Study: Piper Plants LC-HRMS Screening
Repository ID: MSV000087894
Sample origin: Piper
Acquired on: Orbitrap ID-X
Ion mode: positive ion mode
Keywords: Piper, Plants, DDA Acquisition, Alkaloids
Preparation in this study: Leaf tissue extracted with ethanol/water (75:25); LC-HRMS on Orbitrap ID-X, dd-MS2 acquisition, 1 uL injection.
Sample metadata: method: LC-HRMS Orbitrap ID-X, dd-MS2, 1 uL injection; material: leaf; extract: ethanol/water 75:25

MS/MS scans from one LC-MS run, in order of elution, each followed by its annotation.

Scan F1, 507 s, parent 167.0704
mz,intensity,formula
53.0021,13,C3HO+
55.0177,12,C3H3O+
56.9647,13,
65.0384,52,C5H5+
67.0540,35,C5H7+
69.0333,35,C4H5O+ (loss of C5H6O2)
71.0126,30,C3H3O2+ (loss of C6H8O)
77.0384,21,C6H5+ (loss of C3H6O3)
83.0490,50,C5H7O+ (loss of C4H4O2)
84.9595,54,
91.0540,11,C7H7+ (loss of C2H4O3)
93.0333,25,C6H5O+ (loss of C3H6O2)
95.0489,49,C6H7O+ (loss of C3H4O2)
97.0647,16,C6H9O+ (loss of C3H2O2)
105.0333,16,C7H5O+ (loss of C2H6O2)
111.0439,70,C6H7O2+ (loss of C3H4O)
123.0440,41,C7H7O2+ (loss of C2H4O)
139.0390,100,C7H7O3+ (loss of C2H4)
Assignment: The ion is C9H11O3+.

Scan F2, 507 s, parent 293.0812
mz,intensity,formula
190.0780,10,
191.0860,77,C15H11+
194.0725,9,
195.0811,8,C14H11O+ (loss of C4H2O3)
205.0650,10,C15H9O+ (loss of C3H4O3)
209.0968,55,C15H13O+ (loss of C3O3)
219.0812,100,C16H11O+ (loss of C2H2O3)
223.0761,11,
235.0763,8,
237.0548,17,C15H9O3+ (loss of C3H4O)
237.0919,54,
247.0762,99,
250.0628,9,
252.0773,14,C16H12O3+•
265.0862,20,C17H13O3+ (loss of CO)
275.0713,55,
276.0785,16,C18H12O3+•
293.0821,54,C18H13O4+ (precursor)
Assignment: Likely formula C18H12O4 ([M+H]+, ion C18H13O4+).

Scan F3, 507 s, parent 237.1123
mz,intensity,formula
67.0541,23,C5H7+
68.9969,29,C3HO2+
91.0539,32,C7H7+
93.0333,21,C6H5O+
93.0696,27,C7H9+
107.0489,41,C7H7O+
117.0697,31,C9H9+
119.0490,100,C8H7O+
121.0646,50,C8H9O+
135.0440,52,C8H7O2+
139.0390,26,C7H7O3+ (loss of C6H10O)
145.0648,41,C10H9O+ (loss of C3H8O3)
147.0441,65,C9H7O2+ (loss of C4H10O2)
163.0390,68,C9H7O3+ (loss of C4H10O)
163.0752,16,C10H11O2+ (loss of C3H6O2)
165.0546,47,C9H9O3+ (loss of C4H8O)
167.0342,15,C8H7O4+ (loss of C5H10)
191.0703,41,C11H11O3+ (loss of C2H6O)
Assignment: The ion is C13H17O4+.

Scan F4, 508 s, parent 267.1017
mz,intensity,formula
153.0696,14,C12H9+
154.0776,19,C12H10+•
164.0618,16,C13H8+•
181.0650,76,C13H9O+ (loss of C4H6O2)
182.0729,100,C13H10O+•
192.0571,53,C14H8O+•
195.0442,14,C13H7O2+ (loss of C4H8O)
209.0601,30,C14H9O2+ (loss of C3H6O)
210.0678,76,C14H10O2+•
220.0523,79,C15H8O2+•
221.0596,35,C15H9O2+ (loss of C2H6O)
224.0817,19,
227.0703,41,C14H11O3+ (loss of C3H4)
237.0549,33,C15H9O3+ (loss of C2H6)
238.0631,47,C15H10O3+•
239.0713,15,
252.0781,17,C16H12O3+•
255.0658,36,
Assignment: The ion is C17H15O3+.

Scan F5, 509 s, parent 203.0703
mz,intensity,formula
57.0334,22,C3H5O+
81.0697,4,
91.0541,100,C7H7+
95.0855,4,
103.0541,7,C8H7+
105.0334,3,
105.0698,9,C8H9+ (loss of C4H2O3)
115.0543,11,C9H7+ (loss of C3H4O3)
117.0699,22,C9H9+ (loss of C3H2O3)
119.0492,76,C8H7O+ (loss of C4H4O2)
119.0857,7,C9H11+ (loss of C3O3)
129.0699,6,C10H9+ (loss of C2H2O3)
133.0650,5,C9H9O+ (loss of C3H2O2)
133.1013,3,
145.0649,16,C10H9O+ (loss of C2H2O2)
147.0442,42,C9H7O2+ (loss of C3H4O)
147.1170,3,
173.0603,5,C11H9O2+ (loss of CH2O)
Assignment: The ion is C12H11O3+.

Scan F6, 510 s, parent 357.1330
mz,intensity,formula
91.0540,8,C7H7+
103.0541,8,C8H7+
107.0490,16,C7H7O+
119.0491,22,C8H7O+
123.0440,55,C7H7O2+
130.0413,6,
131.0491,29,C9H7O+
133.0284,6,C8H5O2+
135.0441,24,C8H7O2+
147.0441,100,C9H7O2+
148.0519,59,C9H8O2+•
149.0597,23,C9H9O2+
163.0391,17,C9H7O3+
165.0548,11,C9H9O3+
175.0392,6,C10H7O3+
201.0550,7,C12H9O3+
219.0811,7,C16H11O+
247.0762,8,
Assignment: The ion is C20H21O6+.

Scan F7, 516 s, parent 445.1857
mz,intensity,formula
123.0440,27,C7H7O2+
131.0491,12,C9H7O+
149.0596,11,C9H9O2+
161.0598,9,C10H9O2+
163.0754,5,C10H11O2+
193.0647,12,C14H9O+
199.0752,4,C13H11O2+
211.0754,21,C14H11O2+
213.0548,9,C13H9O3+
223.0755,5,C15H11O2+
225.0913,9,C15H13O2+
237.0910,5,C16H13O2+
242.0573,8,
253.0859,28,C16H13O3+
265.0855,4,C17H13O3+
267.1016,9,C17H15O3+
281.0811,100,C17H13O4+
311.1279,5,C19H19O4+
Assignment: Ion formula probably C24H29O8+.

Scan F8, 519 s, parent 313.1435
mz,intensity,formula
83.0491,11,C5H7O+
103.0543,12,C8H7+
123.0441,20,C7H7O2+
131.0493,12,C9H7O+
151.0392,8,C8H7O3+
161.0599,19,C10H9O2+
173.0599,12,C11H9O2+
175.0757,12,C11H11O2+
197.0599,13,C13H9O2+
198.0676,12,C13H10O2+•
201.0911,11,C13H13O2+
203.0704,100,C12H11O3+
215.1072,11,C14H15O2+ (loss of C5H6O2)
221.0966,12,C16H13O+ (loss of C3H8O3)
239.1070,9,C16H15O2+ (loss of C3H6O2)
243.0657,27,C14H11O4+ (loss of C5H10)
271.0968,14,C16H15O4+ (loss of C3H6)
285.1128,16,C17H17O4+ (loss of C2H4)
Assignment: The ion is C19H21O4+.

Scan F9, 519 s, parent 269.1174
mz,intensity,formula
67.0541,20,C5H7+
79.0541,29,C6H7+
91.0541,91,C7H7+
119.0492,49,C8H7O+
121.0646,23,C8H9O+
153.0698,35,C12H9+
154.0775,23,C12H10+•
163.0755,31,C10H11O2+
165.0699,34,C13H9+
167.0856,32,C13H11+
181.0651,70,C13H9O+ (loss of C4H8O2)
182.0730,100,C13H10O+•
185.0598,32,C12H9O2+ (loss of C5H8O)
190.0780,22,C15H10+•
195.0805,26,C14H11O+ (loss of C3H6O2)
200.0832,60,C13H12O2+•
210.0681,50,C14H10O2+•
213.0553,26,C13H9O3+ (loss of C4H8)
Assignment: The ion is C17H17O3+.

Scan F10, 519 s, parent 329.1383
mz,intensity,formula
91.0547,6,C7H7+
103.0548,7,C8H7+
107.0497,9,C7H7O+
117.0706,7,C9H9+
119.0500,6,C8H7O+
123.0448,100,C7H7O2+
129.0707,8,C10H9+
131.0500,6,C9H7O+
137.0607,22,
145.0659,8,
147.0452,11,
149.0607,5,
157.0659,7,
163.0765,7,
175.0768,10,
177.0925,13,
189.0925,7,
258.0909,7,
Assignment: The ion is C19H21O5+. Another ion of the same compound would help confirm this.

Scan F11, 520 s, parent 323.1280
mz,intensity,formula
131.0491,14,C9H7O+
133.0651,10,C9H9O+
135.0442,18,C8H7O2+
161.0602,13,C10H9O2+
203.0856,35,C16H11+
221.0966,41,C16H13O+
226.0629,100,C14H10O3+•
231.0809,33,C17H11O+ (loss of C3H8O3)
234.0677,11,C16H10O2+•
236.0473,18,C15H8O3+•
239.0709,27,C15H11O3+ (loss of C5H8O)
249.0915,42,C17H13O2+ (loss of C3H6O2)
251.0722,10,
254.0943,27,C16H14O3+•
264.0784,12,C17H12O3+•
266.0943,10,C17H14O3+•
267.1020,25,C17H15O3+ (loss of C3H4O)
277.0868,38,
Assignment: The ion is C20H19O4+.

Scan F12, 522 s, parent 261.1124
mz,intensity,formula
57.9347,9,
91.0540,5,C7H7+
91.8710,5,
98.9615,5,
116.9716,5,
119.0488,7,C8H7O+
131.0492,41,C9H7O+
159.0440,100,C10H7O2+
159.0803,9,C11H11O+
160.0523,8,
161.0597,55,C10H9O2+
163.0757,15,C10H11O2+ (loss of C5H6O2)
176.0476,5,
187.0389,27,C11H7O3+ (loss of C4H10O)
189.0548,38,C11H9O3+ (loss of C4H8O)
205.0864,18,C12H13O3+ (loss of C3H4O)
233.0816,14,
Assignment: The ion is C15H17O4+.

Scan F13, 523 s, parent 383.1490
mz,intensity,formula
123.0439,19,C7H7O2+
163.0388,41,C9H7O3+
191.0700,35,C11H11O3+
207.0645,22,C11H11O4+
207.0810,25,C15H11O+
211.0752,23,C14H11O2+
219.0804,23,C16H11O+
235.0754,100,C16H11O2+
237.0910,36,C16H13O2+
239.0703,19,C15H11O3+
251.0702,20,C16H11O3+
253.0858,22,C16H13O3+
255.1014,23,C16H15O3+
263.0702,69,C17H11O3+
265.0858,19,C17H13O3+
279.0653,22,C17H11O4+
281.0810,19,C17H13O4+
291.0650,19,
Assignment: Ion formula probably C22H23O6+.

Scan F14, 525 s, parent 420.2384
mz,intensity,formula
107.0490,14,C7H7O+
119.0489,5,C8H7O+
123.0440,100,C7H7O2+
131.0492,6,C9H7O+
135.0439,5,C8H7O2+
137.0597,31,C8H9O2+
143.0492,7,C10H7O+
145.0649,7,C10H9O+
147.0441,42,C9H7O2+
148.0520,6,
149.0597,14,C9H9O2+
157.0648,10,C11H9O+
161.0598,6,C10H9O2+
163.0754,28,C10H11O2+
175.0757,29,C11H11O2+
177.0913,23,C11H13O2+
189.0911,33,C12H13O2+
258.0893,11,C15H14O4+•
Assignment: Likely formula C23H30O6 ([M+NH4]+, ion C23H34NO6+).

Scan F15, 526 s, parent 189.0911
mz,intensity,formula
61.9275,7,
62.9354,8,
79.9382,7,
91.0541,26,C7H7+ (loss of C5H6O2)
102.9542,26,
105.0696,10,C8H9+ (loss of C4H4O2)
107.0489,8,C7H7O+ (loss of C5H6O)
115.0542,10,C9H7+ (loss of C3H6O2)
119.0495,7,C8H7O+ (loss of C4H6O)
120.9651,17,
121.0650,9,C8H9O+ (loss of C4H4O)
128.0619,34,C10H8+•
129.0698,100,C10H9+ (loss of C2H4O2)
146.0725,8,
148.0520,36,C9H8O2+•
157.0644,13,C11H9O+ (loss of CH4O)
161.0596,12,C10H9O2+ (loss of C2H4)
189.0915,7,C12H13O2+ (precursor)
Assignment: The ion is C12H13O2+.

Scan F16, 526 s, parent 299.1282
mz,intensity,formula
91.0540,4,C7H7+
103.0539,6,C8H7+
107.0488,10,C7H7O+
123.0438,100,C7H7O2+
129.0695,12,C10H9+
131.0488,4,C9H7O+
137.0595,31,C8H9O2+
157.0646,10,C11H9O+
161.0594,3,
175.0753,4,
189.0909,4,C12H13O2+
258.0889,4,
Assignment: Likely formula C18H18O4 ([M+H]+, ion C18H19O4+).
Ranked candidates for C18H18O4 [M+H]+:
- C=CCc1cc2c(c(OC)c1)OC(c1ccc(O)c(O)c1)C2 (in silico) (0.11)
- not listed (0.89)

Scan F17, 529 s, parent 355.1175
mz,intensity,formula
131.0487,9,C9H7O+
135.0438,18,C8H7O2+
159.0433,12,C10H7O2+
163.0385,11,C9H7O3+
167.0852,22,C13H11+
175.0751,11,C11H11O2+
177.0699,9,C14H9+
181.0649,9,C13H9O+
195.0803,33,C14H11O+
205.0648,15,C15H9O+
207.0805,10,C15H11O+
209.0596,14,C14H9O2+
223.0754,48,C15H11O2+
233.0598,12,C16H9O2+
235.0755,18,C16H11O2+
237.0545,11,C15H9O3+
251.0704,100,C16H11O3+
279.0656,22,C17H11O4+ (loss of C3H8O2)
Assignment: Likely formula C20H18O6 ([M+H]+, ion C20H19O6+).

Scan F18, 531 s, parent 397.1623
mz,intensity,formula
171.0418,31,C9H8NaO2+
186.0652,100,C10H11NaO2+•
187.0731,9,C10H12NaO2+
189.0523,13,C9H10NaO3+
397.1621,39,C21H26NaO6+ (precursor)
Assignment: Likely formula C21H26O6 ([M+Na]+, ion C21H26NaO6+).
Ranked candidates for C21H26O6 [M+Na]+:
- CC=Cc1ccc(OC(C)C(O)c2cc(O)c(OC)c(OC)c2)c(OC)c1 (0.10)
- CC=Cc1ccc(OC(C)C(O)c2cc(OC)c(O)c(OC)c2)c(OC)c1 (0.06)
- not listed (0.84)

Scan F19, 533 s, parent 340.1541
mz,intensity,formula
225.0790,5,
227.0584,4,
235.0633,10,C15H9NO2+•
236.0711,7,C15H10NO2+
238.1232,9,C16H16NO+
248.1075,4,C17H14NO+ (loss of C3H8O3)
252.0662,8,
253.0738,100,C15H11NO3+•
266.1182,15,C17H16NO2+ (loss of C3H6O2)
276.1026,4,
294.1134,71,
299.1162,9,
Assignment: Likely formula C20H21NO4 ([M+H]+, ion C20H22NO4+).

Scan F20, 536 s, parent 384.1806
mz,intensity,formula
85.0646,7,C5H9O+
120.0442,4,
131.0491,8,C9H7O+
148.0393,100,C8H6NO2+
149.0472,36,C8H7NO2+•
162.0544,3,
262.0865,3,
264.1027,3,
292.0973,4,
294.1133,14,
338.1394,21,C20H20NO4+ (loss of C2H6O)
Assignment: Likely formula C22H25NO5 ([M+H]+, ion C22H26NO5+).

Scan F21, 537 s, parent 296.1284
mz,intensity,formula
123.0440,7,C7H7O2+
124.0473,4,
173.0838,7,
199.0994,12,C13H13NO+•
209.0839,4,
210.0918,13,C14H12NO+ (loss of C4H6O2)
214.0504,6,C12H8NO3+ (loss of C6H10)
226.0868,42,C14H12NO2+ (loss of C4H6O)
227.0666,5,
227.0946,27,C14H13NO2+•
254.0824,3,
255.0619,5,
255.0895,100,C15H13NO3+•
Assignment: Likely formula C18H17NO3 ([M+H]+, ion C18H18NO3+).

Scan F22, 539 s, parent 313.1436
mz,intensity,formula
103.0539,8,C8H7+
123.0438,100,C7H7O2+
131.0489,10,C9H7O+
137.0595,45,C8H9O2+
147.0438,8,C9H7O2+
149.0594,10,C9H9O2+
161.0595,14,C10H9O2+
173.0597,9,C11H9O2+
175.0754,12,C11H11O2+
177.0911,15,C11H13O2+
197.0596,9,C13H9O2+
198.0674,9,
203.0702,67,C12H11O3+
215.1071,8,C14H15O2+ (loss of C5H6O2)
221.0964,10,C16H13O+ (loss of C3H8O3)
243.0657,19,C14H11O4+ (loss of C5H10)
271.0966,9,C16H15O4+ (loss of C3H6)
285.1131,11,
Assignment: The ion is C19H21O4+.

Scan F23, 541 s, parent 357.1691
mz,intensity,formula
91.0540,4,C7H7+
103.0540,8,C8H7+
115.0542,6,C9H7+
117.0697,11,C9H9+
123.0439,100,C7H7O2+
131.0491,14,C9H7O+
137.0596,15,C8H9O2+
143.0491,10,C10H7O+
145.0647,16,C10H9O+
147.0440,12,C9H7O2+
149.0597,21,C9H9O2+
151.0754,6,C9H11O2+
157.0647,4,
161.0597,6,C10H9O2+
163.0755,7,C10H11O2+
175.0756,14,C11H11O2+
177.0912,32,C11H13O2+
201.0911,8,C13H13O2+
Assignment: The ion is C21H25O5+.

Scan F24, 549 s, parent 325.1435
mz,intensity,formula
103.0540,7,C8H7+
123.0439,100,C7H7O2+
129.0699,4,C10H9+
131.0491,20,C9H7O+
137.0595,4,C8H9O2+
147.0441,21,C9H7O2+
149.0597,54,C9H9O2+
151.0753,11,C9H11O2+
154.1227,8,
163.0754,11,C10H11O2+
175.0756,29,C11H11O2+
177.0918,4,C11H13O2+
187.0755,5,C12H11O2+
189.0912,13,C12H13O2+
197.0961,4,C14H13O+
203.1066,10,C13H15O2+
223.0759,6,C15H11O2+
284.1050,4,
Assignment: The ion is C20H21O4+.

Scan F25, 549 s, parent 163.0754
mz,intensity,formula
55.0178,13,C3H3O+
65.0385,19,C5H5+ (loss of C5H6O2)
79.0541,66,C6H7+ (loss of C4H4O2)
80.9301,21,
80.9450,14,
89.0384,25,C7H5+ (loss of C3H6O2)
91.0540,100,C7H7+ (loss of C3H4O2)
95.0488,23,C6H7O+ (loss of C4H4O)
98.9406,11,
98.9556,24,
103.0537,13,C8H7+ (loss of C2H4O2)
105.0698,18,C8H9+ (loss of C2H2O2)
107.0489,15,C7H7O+ (loss of C3H4O)
107.0857,13,C8H11+ (loss of C2O2)
115.0542,59,C9H7+ (loss of CH4O2)
116.9661,41,
117.0698,54,C9H9+ (loss of CH2O2)
135.0442,12,C8H7O2+ (loss of C2H4)
Assignment: The ion is C10H11O2+.

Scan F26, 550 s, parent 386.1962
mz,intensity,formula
103.0542,19,C8H7+
123.0441,76,C7H7O2+
131.0492,54,C9H7O+
139.0392,22,C7H7O3+
149.0598,59,C9H9O2+
149.0835,21,C9H11NO+•
151.0629,33,C8H9NO2+•
162.0915,75,C10H12NO+
167.0705,81,C9H11O3+
173.0838,20,C11H11NO+•
174.0917,22,C11H12NO+
176.1072,14,C11H14NO+
186.0916,44,C12H12NO+
192.1021,100,C11H14NO2+
217.1102,83,C13H15NO2+•
218.1181,19,C13H16NO2+
270.1131,26,C16H16NO3+
340.1547,17,C20H22NO4+ (loss of C2H6O)
Assignment: The ion is C22H28NO5+.

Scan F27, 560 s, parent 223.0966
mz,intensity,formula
55.0178,14,C3H3O+
79.0540,8,C6H7+
91.0541,18,C7H7+
93.0696,22,C7H9+
95.0489,8,C6H7O+
103.0540,42,C8H7+
105.0695,5,C8H9+
107.0490,14,C7H7O+
121.0647,65,C8H9O+
125.0233,8,C6H5O3+ (loss of C6H10O)
131.0489,5,C9H7O+ (loss of C3H8O3)
135.0804,7,C9H11O+ (loss of C3H4O3)
140.0467,100,C7H8O3+•
149.0596,24,C9H9O2+ (loss of C3H6O2)
153.0546,27,C8H9O3+ (loss of C4H6O)
159.0800,3,
181.0856,7,C10H13O3+ (loss of C2H2O)
Assignment: The ion is C12H15O4+. Class: Phenol esters.

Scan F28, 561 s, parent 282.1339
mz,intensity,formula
103.0541,5,C8H7+
107.0490,4,C7H7O+
121.0647,16,C8H9O+
134.0963,7,
140.0467,6,
149.0596,20,C9H9O2+
153.0544,10,C8H9O3+
163.0751,5,C10H11O2+
181.0859,100,C10H13O3+
Assignment: The ion is C14H20NO5+. Class: Phenol esters.

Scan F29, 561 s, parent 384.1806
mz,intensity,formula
85.0646,8,C5H9O+
131.0489,3,
139.0388,4,C7H7O3+
167.0700,6,C9H11O3+
206.0816,3,
250.0868,3,
252.1017,11,C16H14NO2+
254.0824,6,
266.1169,4,C17H16NO2+
292.0973,8,
293.1075,3,
294.1129,48,C18H16NO3+ (loss of C4H10O2)
338.1390,10,C20H20NO4+ (loss of C2H6O)
339.1465,5,
340.1541,92,C20H22NO4+ (loss of C2H4O)
384.1804,100,C22H26NO5+ (precursor)
Assignment: Ion formula probably C22H26NO5+.
